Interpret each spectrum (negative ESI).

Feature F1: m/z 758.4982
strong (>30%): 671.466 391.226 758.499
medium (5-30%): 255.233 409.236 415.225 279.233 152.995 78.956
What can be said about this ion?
Ion formula C40H73NO10P-; adduct and structure open. Confidence 1.00. tR 717 s. Collision energy 21.5.
Fragment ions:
  152.995 C3H6O5P-
  255.233 C16H31O2-
  279.233 C18H31O2-
  391.226 C19H36O6P-
  409.236 C19H38O7P-
  415.225 C21H36O6P-
  671.466 C37H68O8P- (loss of C3H5NO2)
  758.499 C40H73NO10P- precursor

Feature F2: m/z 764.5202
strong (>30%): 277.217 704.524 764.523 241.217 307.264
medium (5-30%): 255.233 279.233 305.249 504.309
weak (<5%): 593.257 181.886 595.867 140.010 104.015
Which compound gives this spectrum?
C43H75NO8P-; most likely C43H76NO8P as [M-H]-. No structure assigned. Confidence 0.92. tR 764 s. Collision energy 21.5.
Fragment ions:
  241.217 C15H29O2-
  255.233 C16H31O2-
  277.217 C18H29O2-
  279.233 C18H31O2-
  305.249 C20H33O2-
  307.264 C20H35O2-
  504.309 C25H47NO7P-
  764.523 C43H75NO8P- precursor

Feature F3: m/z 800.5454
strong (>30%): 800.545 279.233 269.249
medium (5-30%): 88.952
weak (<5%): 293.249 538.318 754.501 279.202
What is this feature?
[M+CH3COO]- of PE 36:3, C41H76NO8P. This ion alone may not settle the call. Confidence 0.90. tR 828 s. Collision energy 21.5.
Fragment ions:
  269.249 C17H33O2-
  279.233 C18H31O2-
  293.249 C19H33O2-
  754.501 C41H73NO9P- (loss of C2H6O)
  800.545 C43H79NO10P- precursor

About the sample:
Organism: Solanum lycopersicum
Mass spectrometer: Thermo Q Exactive Plus Orbitrap
Treatment: control (no waterlogging)
Extract: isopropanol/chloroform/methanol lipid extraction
Strain: Moneymaker
Material: roots
Method: C30 reversed phase, negative mode
Run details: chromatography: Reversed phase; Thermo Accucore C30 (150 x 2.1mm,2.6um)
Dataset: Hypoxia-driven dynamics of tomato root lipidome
